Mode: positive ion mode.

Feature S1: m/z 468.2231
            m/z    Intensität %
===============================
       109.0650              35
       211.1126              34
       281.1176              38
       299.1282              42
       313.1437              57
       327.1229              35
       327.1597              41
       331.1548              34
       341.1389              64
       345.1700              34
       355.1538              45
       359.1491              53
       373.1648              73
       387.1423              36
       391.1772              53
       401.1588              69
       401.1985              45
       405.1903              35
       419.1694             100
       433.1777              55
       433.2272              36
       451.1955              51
Ion C23H34NO9+, likely [M+NH4]+ of C23H30O9; structure open. RT 8.0 min.
Fragment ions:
  451.1955 = C23H31O9+ (NH3 lost)
  419.1694 = C22H27O8+ (CH7NO lost)
  405.1903 = C22H29O7+ (CH5NO2 lost)
  401.1588 = C22H25O7+ (CH9NO2 lost)
  373.1648 = C21H25O6+ (C2H9NO3 lost)
  359.1491 = C20H23O6+ (C3H11NO3 lost)
  355.1538 = C21H23O5+ (C2H11NO4 lost)
  345.1700 = C20H25O5+ (C3H9NO4 lost)
  341.1389 = C20H21O5+ (C3H13NO4 lost)
  331.1548 = C19H23O5+ (C4H11NO4 lost)
  327.1597 = C20H23O4+ (C3H11NO5 lost)
  211.1126 = C15H15O+
  109.0650 = C7H9O+

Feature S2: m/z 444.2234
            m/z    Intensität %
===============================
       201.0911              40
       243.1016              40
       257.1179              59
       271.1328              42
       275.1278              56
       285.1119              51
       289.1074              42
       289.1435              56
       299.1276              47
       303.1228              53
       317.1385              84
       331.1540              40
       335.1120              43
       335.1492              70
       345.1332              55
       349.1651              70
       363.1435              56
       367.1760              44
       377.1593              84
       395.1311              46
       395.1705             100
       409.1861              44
Ion C21H34NO9+, likely [M+NH4]+ of C21H30O9; structure open. RT 8.1 min.
Fragment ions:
  409.1861 = C21H29O8+ (H2O + NH3 lost)
  395.1705 = C20H27O8+ (CH7NO lost)
  377.1593 = C20H25O7+ (CH9NO2 lost)
  367.1760 = C19H27O7+ (C2H7NO2 lost)
  363.1435 = C19H23O7+ (C2H11NO2 lost)
  349.1651 = C19H25O6+ (C2H9NO3 lost)
  345.1332 = C19H21O6+ (C2H13NO3 lost)
  335.1492 = C18H23O6+ (C3H11NO3 lost)
  331.1540 = C19H23O5+ (C2H11NO4 lost)
  317.1385 = C18H21O5+ (C3H13NO4 lost)
  299.1276 = C18H19O4+ (C3H15NO5 lost)
  243.1016 = C15H15O3+
  201.0911 = C13H13O2+

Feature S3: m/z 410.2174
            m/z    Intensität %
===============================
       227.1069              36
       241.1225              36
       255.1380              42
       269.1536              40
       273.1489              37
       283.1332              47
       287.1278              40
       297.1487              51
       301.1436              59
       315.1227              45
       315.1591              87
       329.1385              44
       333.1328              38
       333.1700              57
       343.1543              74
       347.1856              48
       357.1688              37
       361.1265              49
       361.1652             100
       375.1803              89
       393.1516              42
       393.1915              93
Ion C21H32NO7+, likely [M+NH4]+ of C21H28O7; structure open. RT 8.1 min.
Fragment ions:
  393.1915 = C21H29O7+ (NH3 lost)
  375.1803 = C21H27O6+ (H2O + NH3 lost)
  361.1652 = C20H25O6+ (CH7NO lost)
  347.1856 = C20H27O5+ (CH5NO2 lost)
  343.1543 = C20H23O5+ (CH9NO2 lost)
  333.1700 = C19H25O5+ (C2H7NO2 lost)
  333.1328 = C18H21O6+ (C3H11NO lost)
  329.1385 = C19H21O5+ (C2H11NO2 lost)
  315.1591 = C19H23O4+ (C2H9NO3 lost)
  315.1227 = C18H19O5+ (C3H13NO2 lost)
  301.1436 = C18H21O4+ (C3H11NO3 lost)
  297.1487 = C19H21O3+ (C2H11NO4 lost)
  283.1332 = C18H19O3+ (C3H13NO4 lost)
  273.1489 = C17H21O3+ (C4H11NO4 lost)
  269.1536 = C18H21O2+ (C3H11NO5 lost)

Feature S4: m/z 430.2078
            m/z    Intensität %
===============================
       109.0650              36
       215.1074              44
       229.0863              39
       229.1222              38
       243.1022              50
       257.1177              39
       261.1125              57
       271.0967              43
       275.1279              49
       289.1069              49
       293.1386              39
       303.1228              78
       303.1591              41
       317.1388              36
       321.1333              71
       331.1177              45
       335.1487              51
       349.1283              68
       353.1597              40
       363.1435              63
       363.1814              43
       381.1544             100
Ion C20H32NO9+, likely [M+NH4]+ of C20H28O9; structure open. RT 8.1 min.
Fragment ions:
  381.1544 = C19H25O8+ (CH7NO lost)
  363.1435 = C19H23O7+ (CH9NO2 lost)
  353.1597 = C18H25O7+ (C2H7NO2 lost)
  349.1283 = C18H21O7+ (C2H11NO2 lost)
  335.1487 = C18H23O6+ (C2H9NO3 lost)
  331.1177 = C18H19O6+ (C2H13NO3 lost)
  321.1333 = C17H21O6+ (C3H11NO3 lost)
  317.1388 = C18H21O5+ (C2H11NO4 lost)
  303.1591 = C18H23O4+ (C2H9NO5 lost)
  303.1228 = C17H19O5+ (C3H13NO4 lost)
  293.1386 = C16H21O5+ (C4H11NO4 lost)
  229.1222 = C15H17O2+
  229.0863 = C14H13O3+
  215.1074 = C14H15O2+
  109.0650 = C7H9O+

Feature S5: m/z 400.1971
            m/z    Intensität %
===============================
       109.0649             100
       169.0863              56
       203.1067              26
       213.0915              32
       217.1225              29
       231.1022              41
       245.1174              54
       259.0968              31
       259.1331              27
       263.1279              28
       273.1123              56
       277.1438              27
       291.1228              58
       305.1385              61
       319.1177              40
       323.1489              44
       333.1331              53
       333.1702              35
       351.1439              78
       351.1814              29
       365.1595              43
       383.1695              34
Ion C19H30NO8+, likely [M+NH4]+ of C19H26O8; structure open. RT 8.1 min.
Fragment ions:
  383.1695 = C19H27O8+ (NH3 lost)
  365.1595 = C19H25O7+ (H2O + NH3 lost)
  351.1439 = C18H23O7+ (CH7NO lost)
  333.1331 = C18H21O6+ (CH9NO2 lost)
  323.1489 = C17H23O6+ (C2H7NO2 lost)
  319.1177 = C17H19O6+ (C2H11NO2 lost)
  305.1385 = C17H21O5+ (C2H9NO3 lost)
  291.1228 = C16H19O5+ (C3H11NO3 lost)
  277.1438 = C16H21O4+ (C3H9NO4 lost)
  273.1123 = C16H17O4+ (C3H13NO4 lost)
  263.1279 = C15H19O4+ (C4H11NO4 lost)
  259.1331 = C16H19O3+ (C3H11NO5 lost)
  217.1225 = C14H17O2+ (C5H13NO6 lost)
  213.0915 = C14H13O2+ (C5H17NO6 lost)
  203.1067 = C13H15O2+ (C6H15NO6 lost)
  169.0863 = C9H13O3+
  109.0649 = C7H9O+

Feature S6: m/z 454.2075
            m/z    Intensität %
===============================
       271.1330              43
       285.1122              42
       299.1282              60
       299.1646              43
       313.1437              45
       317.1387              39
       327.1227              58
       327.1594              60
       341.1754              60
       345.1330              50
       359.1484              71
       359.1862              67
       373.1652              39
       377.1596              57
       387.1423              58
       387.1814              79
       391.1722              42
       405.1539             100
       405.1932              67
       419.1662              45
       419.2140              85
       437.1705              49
Ion C22H32NO9+, likely [M+NH4]+ of C22H28O9; structure open. RT 8.0 min.
Fragment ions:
  405.1539 = C21H25O8+ (CH7NO lost)
  377.1596 = C20H25O7+ (C2H7NO2 lost)
  373.1652 = C21H25O6+ (CH7NO3 lost)
  359.1862 = C21H27O5+ (CH5NO4 lost)
  359.1484 = C20H23O6+ (C2H9NO3 lost)
  345.1330 = C19H21O6+ (C3H11NO3 lost)
  341.1754 = C21H25O4+ (CH7NO5 lost)
  327.1594 = C20H23O4+ (C2H9NO5 lost)
  327.1227 = C19H19O5+ (C3H13NO4 lost)
  317.1387 = C18H21O5+ (C4H11NO4 lost)
  313.1437 = C19H21O4+ (C3H11NO5 lost)
  299.1646 = C19H23O3+ (C3H9NO6 lost)
  271.1330 = C17H19O3+ (C5H13NO6 lost)

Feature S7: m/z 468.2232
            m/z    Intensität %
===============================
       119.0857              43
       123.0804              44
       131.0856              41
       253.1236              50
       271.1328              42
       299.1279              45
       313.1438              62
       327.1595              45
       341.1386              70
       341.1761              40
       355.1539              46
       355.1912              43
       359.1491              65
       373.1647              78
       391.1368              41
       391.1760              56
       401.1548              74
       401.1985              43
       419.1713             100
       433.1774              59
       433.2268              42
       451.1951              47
Ion C23H34NO9+, likely [M+NH4]+ of C23H30O9; structure open. RT 8.1 min.
Fragment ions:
  419.1713 = C22H27O8+ (CH7NO lost)
  391.1760 = C21H27O7+ (C2H7NO2 lost)
  373.1647 = C21H25O6+ (C2H9NO3 lost)
  359.1491 = C20H23O6+ (C3H11NO3 lost)
  355.1912 = C22H27O4+ (CH7NO5 lost)
  355.1539 = C21H23O5+ (C2H11NO4 lost)
  341.1761 = C21H25O4+ (C2H9NO5 lost)
  341.1386 = C20H21O5+ (C3H13NO4 lost)
  327.1595 = C20H23O4+ (C3H11NO5 lost)
  271.1328 = C17H19O3+ (C6H15NO6 lost)
  131.0856 = C10H11+
  123.0804 = C8H11O+
  119.0857 = C9H11+

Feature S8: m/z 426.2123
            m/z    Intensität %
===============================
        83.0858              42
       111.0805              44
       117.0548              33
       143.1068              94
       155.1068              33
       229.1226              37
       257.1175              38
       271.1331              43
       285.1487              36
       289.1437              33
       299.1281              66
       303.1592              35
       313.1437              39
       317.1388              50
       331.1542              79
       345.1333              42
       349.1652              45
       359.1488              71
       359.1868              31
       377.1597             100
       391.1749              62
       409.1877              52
Ion C21H32NO8+, likely [M+NH4]+ of C21H28O8; structure open. RT 8.2 min.
Fragment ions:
  391.1749 = C21H27O7+ (H2O + NH3 lost)
  377.1597 = C20H25O7+ (CH7NO lost)
  359.1488 = C20H23O6+ (CH9NO2 lost)
  349.1652 = C19H25O6+ (C2H7NO2 lost)
  345.1333 = C19H21O6+ (C2H11NO2 lost)
  331.1542 = C19H23O5+ (C2H9NO3 lost)
  317.1388 = C18H21O5+ (C3H11NO3 lost)
  313.1437 = C19H21O4+ (C2H11NO4 lost)
  303.1592 = C18H23O4+ (C3H9NO4 lost)
  299.1281 = C18H19O4+ (C3H13NO4 lost)
  289.1437 = C17H21O4+ (C4H11NO4 lost)
  285.1487 = C18H21O3+ (C3H11NO5 lost)
  229.1226 = C15H17O2+ (C6H15NO6 lost)
  155.1068 = C9H15O2+
  143.1068 = C8H15O2+
  117.0548 = C5H9O3+
  111.0805 = C7H11O+
  83.0858 = C6H11+

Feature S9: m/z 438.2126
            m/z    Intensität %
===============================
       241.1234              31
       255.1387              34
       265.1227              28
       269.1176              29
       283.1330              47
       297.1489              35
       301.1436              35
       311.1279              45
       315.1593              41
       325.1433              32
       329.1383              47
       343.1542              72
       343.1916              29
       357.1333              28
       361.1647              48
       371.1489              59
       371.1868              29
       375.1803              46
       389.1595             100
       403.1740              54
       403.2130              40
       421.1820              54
Ion C22H32NO8+, likely [M+NH4]+ of C22H28O8; structure open. RT 8.2 min.
Fragment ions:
  389.1595 = C21H25O7+ (CH7NO lost)
  375.1803 = C21H27O6+ (CH5NO2 lost)
  371.1489 = C21H23O6+ (CH9NO2 lost)
  361.1647 = C20H25O6+ (C2H7NO2 lost)
  357.1333 = C20H21O6+ (C2H11NO2 lost)
  343.1916 = C21H27O4+ (CH5NO4 lost)
  343.1542 = C20H23O5+ (C2H9NO3 lost)
  329.1383 = C19H21O5+ (C3H11NO3 lost)
  325.1433 = C20H21O4+ (C2H11NO4 lost)
  315.1593 = C19H23O4+ (C3H9NO4 lost)
  311.1279 = C19H19O4+ (C3H13NO4 lost)
  301.1436 = C18H21O4+ (C4H11NO4 lost)
  297.1489 = C19H21O3+ (C3H11NO5 lost)
  255.1387 = C17H19O2+ (C5H13NO6 lost)
  241.1234 = C16H17O2+ (C6H15NO6 lost)

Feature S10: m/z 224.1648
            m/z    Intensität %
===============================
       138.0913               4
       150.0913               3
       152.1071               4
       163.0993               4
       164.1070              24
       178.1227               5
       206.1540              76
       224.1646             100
Ion C13H22NO2+, likely [M+H]+ of C13H21NO2; structure open. RT 8.1 min.
Fragment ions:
  224.1646 = precursor
  206.1540 = C13H20NO+ (H2O lost)
  178.1227 = C11H16NO+ (C2H6O lost)
  164.1070 = C10H14NO+ (C3H8O lost)
  152.1071 = C9H14NO+ (C4H8O lost)
  138.0913 = C8H12NO+ (C5H10O lost)

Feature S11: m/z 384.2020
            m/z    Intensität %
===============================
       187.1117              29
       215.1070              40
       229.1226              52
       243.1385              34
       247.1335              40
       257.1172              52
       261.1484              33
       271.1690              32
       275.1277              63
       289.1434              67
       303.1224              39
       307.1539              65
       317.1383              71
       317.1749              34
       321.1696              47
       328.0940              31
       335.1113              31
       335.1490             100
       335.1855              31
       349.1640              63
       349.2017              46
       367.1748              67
Ion C19H30NO7+, likely [M+NH4]+ of C19H26O7; structure open. RT 8.2 min.
Fragment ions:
  367.1748 = C19H27O7+ (NH3 lost)
  349.1640 = C19H25O6+ (H2O + NH3 lost)
  335.1490 = C18H23O6+ (CH7NO lost)
  321.1696 = C18H25O5+ (CH5NO2 lost)
  317.1383 = C18H21O5+ (CH9NO2 lost)
  307.1539 = C17H23O5+ (C2H7NO2 lost)
  303.1224 = C17H19O5+ (C2H11NO2 lost)
  289.1434 = C17H21O4+ (C2H9NO3 lost)
  275.1277 = C16H19O4+ (C3H11NO3 lost)
  271.1690 = C18H23O2+ (CH7NO5 lost)
  261.1484 = C16H21O3+ (C3H9NO4 lost)
  257.1172 = C16H17O3+ (C3H13NO4 lost)
  247.1335 = C15H19O3+ (C4H11NO4 lost)
  243.1385 = C16H19O2+ (C3H11NO5 lost)
  187.1117 = C13H15O+ (C6H15NO6 lost)

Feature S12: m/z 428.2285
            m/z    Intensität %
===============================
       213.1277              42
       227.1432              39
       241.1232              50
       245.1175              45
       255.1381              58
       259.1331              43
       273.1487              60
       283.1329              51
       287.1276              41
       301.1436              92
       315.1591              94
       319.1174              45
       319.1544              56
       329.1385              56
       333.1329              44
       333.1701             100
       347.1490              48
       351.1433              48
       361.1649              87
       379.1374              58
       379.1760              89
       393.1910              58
Ion C21H34NO8+, likely [M+NH4]+ of C21H30O8; structure open. RT 8.2 min.
Fragment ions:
  393.1910 = C21H29O7+ (H2O + NH3 lost)
  379.1760 = C20H27O7+ (CH7NO lost)
  361.1649 = C20H25O6+ (CH9NO2 lost)
  351.1433 = C18H23O7+ (C3H11NO lost)
  347.1490 = C19H23O6+ (C2H11NO2 lost)
  333.1701 = C19H25O5+ (C2H9NO3 lost)
  333.1329 = C18H21O6+ (C3H13NO2 lost)
  329.1385 = C19H21O5+ (C2H13NO3 lost)
  319.1544 = C18H23O5+ (C3H11NO3 lost)
  315.1591 = C19H23O4+ (C2H11NO4 lost)
  301.1436 = C18H21O4+ (C3H13NO4 lost)
  283.1329 = C18H19O3+ (C3H15NO5 lost)
  227.1432 = C16H19O+
  213.1277 = C15H17O+

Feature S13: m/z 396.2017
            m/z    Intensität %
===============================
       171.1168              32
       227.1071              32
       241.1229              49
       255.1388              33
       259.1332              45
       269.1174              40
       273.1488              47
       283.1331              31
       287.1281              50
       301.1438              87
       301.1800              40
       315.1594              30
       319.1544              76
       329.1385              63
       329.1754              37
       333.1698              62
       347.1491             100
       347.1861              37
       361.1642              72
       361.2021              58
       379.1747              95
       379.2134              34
Ion C20H30NO7+, likely [M+NH4]+ of C20H26O7; structure open. RT 8.1 min.
Fragment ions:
  379.1747 = C20H27O7+ (NH3 lost)
  361.1642 = C20H25O6+ (H2O + NH3 lost)
  347.1491 = C19H23O6+ (CH7NO lost)
  333.1698 = C19H25O5+ (CH5NO2 lost)
  329.1385 = C19H21O5+ (CH9NO2 lost)
  319.1544 = C18H23O5+ (C2H7NO2 lost)
  315.1594 = C19H23O4+ (CH7NO3 lost)
  301.1800 = C19H25O3+ (CH5NO4 lost)
  301.1438 = C18H21O4+ (C2H9NO3 lost)
  287.1281 = C17H19O4+ (C3H11NO3 lost)
  283.1331 = C18H19O3+ (C2H11NO4 lost)
  273.1488 = C17H21O3+ (C3H9NO4 lost)
  269.1174 = C17H17O3+ (C3H13NO4 lost)
  259.1332 = C16H19O3+ (C4H11NO4 lost)
  255.1388 = C17H19O2+ (C3H11NO5 lost)
  171.1168 = C13H15+

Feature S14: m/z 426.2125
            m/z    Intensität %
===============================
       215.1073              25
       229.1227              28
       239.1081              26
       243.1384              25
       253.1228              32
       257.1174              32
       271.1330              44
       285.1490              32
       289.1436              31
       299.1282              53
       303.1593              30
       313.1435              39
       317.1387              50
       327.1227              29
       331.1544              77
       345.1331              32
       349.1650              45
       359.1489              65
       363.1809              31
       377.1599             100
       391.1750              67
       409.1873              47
Ion C21H32NO8+, likely [M+NH4]+ of C21H28O8; structure open. RT 8.1 min.
Fragment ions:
  409.1873 = C21H29O8+ (NH3 lost)
  391.1750 = C21H27O7+ (H2O + NH3 lost)
  377.1599 = C20H25O7+ (CH7NO lost)
  363.1809 = C20H27O6+ (CH5NO2 lost)
  359.1489 = C20H23O6+ (CH9NO2 lost)
  349.1650 = C19H25O6+ (C2H7NO2 lost)
  345.1331 = C19H21O6+ (C2H11NO2 lost)
  331.1544 = C19H23O5+ (C2H9NO3 lost)
  327.1227 = C19H19O5+ (C2H13NO3 lost)
  317.1387 = C18H21O5+ (C3H11NO3 lost)
  313.1435 = C19H21O4+ (C2H11NO4 lost)
  303.1593 = C18H23O4+ (C3H9NO4 lost)
  299.1282 = C18H19O4+ (C3H13NO4 lost)
  289.1436 = C17H21O4+ (C4H11NO4 lost)
  285.1490 = C18H21O3+ (C3H11NO5 lost)
  243.1384 = C16H19O2+ (C5H13NO6 lost)
  229.1227 = C15H17O2+ (C6H15NO6 lost)
  215.1073 = C14H15O2+

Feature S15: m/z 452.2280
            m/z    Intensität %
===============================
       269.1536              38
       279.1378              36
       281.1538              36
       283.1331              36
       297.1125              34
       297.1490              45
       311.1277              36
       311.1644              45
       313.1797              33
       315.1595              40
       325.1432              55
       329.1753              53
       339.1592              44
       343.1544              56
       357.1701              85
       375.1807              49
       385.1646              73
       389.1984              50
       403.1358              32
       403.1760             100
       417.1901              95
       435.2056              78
Ion C23H34NO8+, likely [M+NH4]+ of C23H30O8; structure open. RT 8.1 min.
Fragment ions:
  417.1901 = C23H29O7+ (H2O + NH3 lost)
  403.1760 = C22H27O7+ (CH7NO lost)
  385.1646 = C22H25O6+ (CH9NO2 lost)
  375.1807 = C21H27O6+ (C2H7NO2 lost)
  357.1701 = C21H25O5+ (C2H9NO3 lost)
  343.1544 = C20H23O5+ (C3H11NO3 lost)
  339.1592 = C21H23O4+ (C2H11NO4 lost)
  329.1753 = C20H25O4+ (C3H9NO4 lost)
  325.1432 = C20H21O4+ (C3H13NO4 lost)
  315.1595 = C19H23O4+ (C4H11NO4 lost)
  313.1797 = C20H25O3+ (C3H9NO5 lost)
  311.1644 = C20H23O3+ (C3H11NO5 lost)
  269.1536 = C18H21O2+ (C5H13NO6 lost)

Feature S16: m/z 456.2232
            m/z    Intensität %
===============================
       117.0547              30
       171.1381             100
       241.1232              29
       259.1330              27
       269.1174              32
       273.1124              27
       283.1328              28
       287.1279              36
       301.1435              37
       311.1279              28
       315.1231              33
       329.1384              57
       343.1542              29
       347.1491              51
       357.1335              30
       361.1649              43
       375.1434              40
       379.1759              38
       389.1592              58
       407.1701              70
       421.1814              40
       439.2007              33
Ion C22H34NO9+, likely [M+NH4]+ of C22H30O9; structure open. RT 8.1 min.
Fragment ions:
  407.1701 = C21H27O8+ (CH7NO lost)
  389.1592 = C21H25O7+ (CH9NO2 lost)
  379.1759 = C20H27O7+ (C2H7NO2 lost)
  375.1434 = C20H23O7+ (C2H11NO2 lost)
  361.1649 = C20H25O6+ (C2H9NO3 lost)
  357.1335 = C20H21O6+ (C2H13NO3 lost)
  347.1491 = C19H23O6+ (C3H11NO3 lost)
  343.1542 = C20H23O5+ (C2H11NO4 lost)
  329.1384 = C19H21O5+ (C3H13NO4 lost)
  311.1279 = C19H19O4+ (C3H15NO5 lost)
  259.1330 = C16H19O3+ (C6H15NO6 lost)
  241.1232 = C16H17O2+
  171.1381 = C10H19O2+
  117.0547 = C5H9O3+

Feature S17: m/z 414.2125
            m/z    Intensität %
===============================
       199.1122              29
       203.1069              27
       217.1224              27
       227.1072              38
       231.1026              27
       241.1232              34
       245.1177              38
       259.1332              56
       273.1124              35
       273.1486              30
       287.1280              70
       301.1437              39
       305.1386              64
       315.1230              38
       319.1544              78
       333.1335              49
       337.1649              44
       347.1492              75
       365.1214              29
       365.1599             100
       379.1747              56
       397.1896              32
Ion C20H32NO8+, likely [M+NH4]+ of C20H28O8; structure open. RT 8.1 min.
Fragment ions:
  379.1747 = C20H27O7+ (H2O + NH3 lost)
  365.1599 = C19H25O7+ (CH7NO lost)
  347.1492 = C19H23O6+ (CH9NO2 lost)
  337.1649 = C18H25O6+ (C2H7NO2 lost)
  333.1335 = C18H21O6+ (C2H11NO2 lost)
  319.1544 = C18H23O5+ (C2H9NO3 lost)
  315.1230 = C18H19O5+ (C2H13NO3 lost)
  305.1386 = C17H21O5+ (C3H11NO3 lost)
  301.1437 = C18H21O4+ (C2H11NO4 lost)
  287.1280 = C17H19O4+ (C3H13NO4 lost)
  273.1486 = C17H21O3+ (C3H11NO5 lost)
  227.1072 = C15H15O2+ (C5H17NO6 lost)
  217.1224 = C14H17O2+ (C6H15NO6 lost)
  203.1069 = C13H15O2+
  199.1122 = C14H15O+

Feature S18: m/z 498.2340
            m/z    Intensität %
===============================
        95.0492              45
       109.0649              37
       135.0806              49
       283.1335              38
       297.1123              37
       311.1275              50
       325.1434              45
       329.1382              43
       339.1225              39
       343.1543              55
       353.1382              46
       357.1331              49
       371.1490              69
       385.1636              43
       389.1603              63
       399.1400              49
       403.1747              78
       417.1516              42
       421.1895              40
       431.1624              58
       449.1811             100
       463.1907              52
Ion C24H36NO10+, likely [M+NH4]+ of C24H32O10; structure open. RT 8.1 min.
Fragment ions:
  449.1811 = C23H29O9+ (CH7NO lost)
  403.1747 = C22H27O7+ (C2H9NO3 lost)
  389.1603 = C21H25O7+ (C3H11NO3 lost)
  371.1490 = C21H23O6+ (C3H13NO4 lost)
  353.1382 = C21H21O5+ (C3H15NO5 lost)
  135.0806 = C9H11O+
  109.0649 = C7H9O+
  95.0492 = C6H7O+

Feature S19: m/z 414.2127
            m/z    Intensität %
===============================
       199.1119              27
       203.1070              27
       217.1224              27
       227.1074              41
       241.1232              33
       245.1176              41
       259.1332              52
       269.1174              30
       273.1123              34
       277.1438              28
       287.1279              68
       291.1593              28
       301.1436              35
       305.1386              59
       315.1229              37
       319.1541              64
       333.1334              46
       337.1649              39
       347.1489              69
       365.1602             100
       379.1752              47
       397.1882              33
Ion C20H32NO8+, likely [M+NH4]+ of C20H28O8; structure open. RT 8.2 min.
Fragment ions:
  379.1752 = C20H27O7+ (H2O + NH3 lost)
  365.1602 = C19H25O7+ (CH7NO lost)
  347.1489 = C19H23O6+ (CH9NO2 lost)
  337.1649 = C18H25O6+ (C2H7NO2 lost)
  333.1334 = C18H21O6+ (C2H11NO2 lost)
  319.1541 = C18H23O5+ (C2H9NO3 lost)
  315.1229 = C18H19O5+ (C2H13NO3 lost)
  305.1386 = C17H21O5+ (C3H11NO3 lost)
  301.1436 = C18H21O4+ (C2H11NO4 lost)
  291.1593 = C17H23O4+ (C3H9NO4 lost)
  287.1279 = C17H19O4+ (C3H13NO4 lost)
  277.1438 = C16H21O4+ (C4H11NO4 lost)
  269.1174 = C17H17O3+ (C3H15NO5 lost)
  227.1074 = C15H15O2+ (C5H17NO6 lost)
  217.1224 = C14H17O2+ (C6H15NO6 lost)
  203.1070 = C13H15O2+
  199.1119 = C14H15O+

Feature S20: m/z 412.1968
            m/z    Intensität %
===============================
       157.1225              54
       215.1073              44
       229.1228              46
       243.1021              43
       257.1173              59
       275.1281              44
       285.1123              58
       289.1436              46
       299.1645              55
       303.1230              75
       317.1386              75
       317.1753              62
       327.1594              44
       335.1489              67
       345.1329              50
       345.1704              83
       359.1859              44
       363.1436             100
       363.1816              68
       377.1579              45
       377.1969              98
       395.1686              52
Ion C20H30NO8+, likely [M+NH4]+ of C20H26O8; structure open. RT 8.2 min.
Fragment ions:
  363.1436 = C19H23O7+ (CH7NO lost)
  345.1329 = C19H21O6+ (CH9NO2 lost)
  335.1489 = C18H23O6+ (C2H7NO2 lost)
  317.1753 = C19H25O4+ (CH5NO4 lost)
  317.1386 = C18H21O5+ (C2H9NO3 lost)
  303.1230 = C17H19O5+ (C3H11NO3 lost)
  299.1645 = C19H23O3+ (CH7NO5 lost)
  289.1436 = C17H21O4+ (C3H9NO4 lost)
  285.1123 = C17H17O4+ (C3H13NO4 lost)
  275.1281 = C16H19O4+ (C4H11NO4 lost)
  229.1228 = C15H17O2+ (C5H13NO6 lost)
  215.1073 = C14H15O2+ (C6H15NO6 lost)
  157.1225 = C9H17O2+

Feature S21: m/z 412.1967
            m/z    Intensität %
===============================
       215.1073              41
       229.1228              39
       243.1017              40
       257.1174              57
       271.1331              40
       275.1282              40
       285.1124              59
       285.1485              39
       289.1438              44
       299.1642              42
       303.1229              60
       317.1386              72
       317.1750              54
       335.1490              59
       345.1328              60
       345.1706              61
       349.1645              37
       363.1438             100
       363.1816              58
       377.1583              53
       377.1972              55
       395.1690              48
Ion C20H30NO8+, likely [M+NH4]+ of C20H26O8; structure open. RT 8.1 min.
Fragment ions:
  363.1438 = C19H23O7+ (CH7NO lost)
  349.1645 = C19H25O6+ (CH5NO2 lost)
  345.1328 = C19H21O6+ (CH9NO2 lost)
  335.1490 = C18H23O6+ (C2H7NO2 lost)
  317.1750 = C19H25O4+ (CH5NO4 lost)
  317.1386 = C18H21O5+ (C2H9NO3 lost)
  303.1229 = C17H19O5+ (C3H11NO3 lost)
  299.1642 = C19H23O3+ (CH7NO5 lost)
  289.1438 = C17H21O4+ (C3H9NO4 lost)
  285.1485 = C18H21O3+ (C2H9NO5 lost)
  285.1124 = C17H17O4+ (C3H13NO4 lost)
  275.1282 = C16H19O4+ (C4H11NO4 lost)
  271.1331 = C17H19O3+ (C3H11NO5 lost)
  229.1228 = C15H17O2+ (C5H13NO6 lost)
  215.1073 = C14H15O2+ (C6H15NO6 lost)

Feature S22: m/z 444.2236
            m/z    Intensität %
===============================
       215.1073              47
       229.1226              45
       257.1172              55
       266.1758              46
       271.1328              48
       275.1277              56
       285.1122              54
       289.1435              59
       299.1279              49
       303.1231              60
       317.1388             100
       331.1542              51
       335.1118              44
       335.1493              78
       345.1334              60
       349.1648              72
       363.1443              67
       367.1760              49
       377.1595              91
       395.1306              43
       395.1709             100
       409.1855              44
Composition C21H34NO9+; not identified further. RT 8.2 min.
Fragment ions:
  409.1855 = C21H29O8+ (H2O + NH3 lost)
  395.1709 = C20H27O8+ (CH7NO lost)
  377.1595 = C20H25O7+ (CH9NO2 lost)
  367.1760 = C19H27O7+ (C2H7NO2 lost)
  363.1443 = C19H23O7+ (C2H11NO2 lost)
  349.1648 = C19H25O6+ (C2H9NO3 lost)
  345.1334 = C19H21O6+ (C2H13NO3 lost)
  335.1493 = C18H23O6+ (C3H11NO3 lost)
  331.1542 = C19H23O5+ (C2H11NO4 lost)
  317.1388 = C18H21O5+ (C3H13NO4 lost)
  299.1279 = C18H19O4+ (C3H15NO5 lost)
  266.1758 = C15H24NO3+ (C6H10O6 lost)
  229.1226 = C15H17O2+
  215.1073 = C14H15O2+

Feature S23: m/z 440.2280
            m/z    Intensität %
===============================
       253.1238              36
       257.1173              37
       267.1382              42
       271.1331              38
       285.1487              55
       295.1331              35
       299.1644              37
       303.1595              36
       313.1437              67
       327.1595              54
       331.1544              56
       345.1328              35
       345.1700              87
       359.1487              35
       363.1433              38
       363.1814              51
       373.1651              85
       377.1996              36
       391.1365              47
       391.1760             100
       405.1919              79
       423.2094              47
Ion C22H34NO8+, likely [M+NH4]+ of C22H30O8; structure open. RT 8.2 min.
Fragment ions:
  405.1919 = C22H29O7+ (H2O + NH3 lost)
  391.1760 = C21H27O7+ (CH7NO lost)
  373.1651 = C21H25O6+ (CH9NO2 lost)
  363.1814 = C20H27O6+ (C2H7NO2 lost)
  363.1433 = C19H23O7+ (C3H11NO lost)
  359.1487 = C20H23O6+ (C2H11NO2 lost)
  345.1700 = C20H25O5+ (C2H9NO3 lost)
  345.1328 = C19H21O6+ (C3H13NO2 lost)
  331.1544 = C19H23O5+ (C3H11NO3 lost)
  327.1595 = C20H23O4+ (C2H11NO4 lost)
  313.1437 = C19H21O4+ (C3H13NO4 lost)
  303.1595 = C18H23O4+ (C4H11NO4 lost)
  299.1644 = C19H23O3+ (C3H11NO5 lost)
  295.1331 = C19H19O3+ (C3H15NO5 lost)

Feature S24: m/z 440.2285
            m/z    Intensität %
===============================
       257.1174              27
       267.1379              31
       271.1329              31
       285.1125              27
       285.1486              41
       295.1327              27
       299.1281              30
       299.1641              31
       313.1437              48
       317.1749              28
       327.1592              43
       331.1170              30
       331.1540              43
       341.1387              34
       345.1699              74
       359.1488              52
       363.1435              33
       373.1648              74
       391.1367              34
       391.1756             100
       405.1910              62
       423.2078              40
Ion C22H34NO8+, likely [M+NH4]+ of C22H30O8; structure open. RT 8.1 min.
Fragment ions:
  405.1910 = C22H29O7+ (H2O + NH3 lost)
  391.1756 = C21H27O7+ (CH7NO lost)
  373.1648 = C21H25O6+ (CH9NO2 lost)
  363.1435 = C19H23O7+ (C3H11NO lost)
  359.1488 = C20H23O6+ (C2H11NO2 lost)
  345.1699 = C20H25O5+ (C2H9NO3 lost)
  341.1387 = C20H21O5+ (C2H13NO3 lost)
  331.1540 = C19H23O5+ (C3H11NO3 lost)
  327.1592 = C20H23O4+ (C2H11NO4 lost)
  317.1749 = C19H25O4+ (C3H9NO4 lost)
  313.1437 = C19H21O4+ (C3H13NO4 lost)
  299.1641 = C19H23O3+ (C3H11NO5 lost)
  295.1327 = C19H19O3+ (C3H15NO5 lost)

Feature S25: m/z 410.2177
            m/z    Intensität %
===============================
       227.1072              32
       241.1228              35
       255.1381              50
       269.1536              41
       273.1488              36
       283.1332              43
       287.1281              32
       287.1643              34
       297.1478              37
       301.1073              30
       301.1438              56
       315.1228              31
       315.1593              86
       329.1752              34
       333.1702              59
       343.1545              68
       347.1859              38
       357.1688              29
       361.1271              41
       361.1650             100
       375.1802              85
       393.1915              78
Ion C21H32NO7+, likely [M+NH4]+ of C21H28O7; structure open. RT 8.2 min.
Fragment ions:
  393.1915 = C21H29O7+ (NH3 lost)
  375.1802 = C21H27O6+ (H2O + NH3 lost)
  361.1650 = C20H25O6+ (CH7NO lost)
  347.1859 = C20H27O5+ (CH5NO2 lost)
  343.1545 = C20H23O5+ (CH9NO2 lost)
  333.1702 = C19H25O5+ (C2H7NO2 lost)
  329.1752 = C20H25O4+ (CH7NO3 lost)
  315.1593 = C19H23O4+ (C2H9NO3 lost)
  315.1228 = C18H19O5+ (C3H13NO2 lost)
  301.1438 = C18H21O4+ (C3H11NO3 lost)
  287.1643 = C18H23O3+ (C3H9NO4 lost)
  283.1332 = C18H19O3+ (C3H13NO4 lost)
  273.1488 = C17H21O3+ (C4H11NO4 lost)
  269.1536 = C18H21O2+ (C3H11NO5 lost)

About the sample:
Source given for the study: Ocean Environmental Samples
MS platform: Q Exactive
Study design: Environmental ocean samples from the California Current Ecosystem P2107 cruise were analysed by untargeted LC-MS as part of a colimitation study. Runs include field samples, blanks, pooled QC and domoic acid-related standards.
Method: Q Exactive
Data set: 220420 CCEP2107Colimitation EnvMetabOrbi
Tags: Ocean
MassIVE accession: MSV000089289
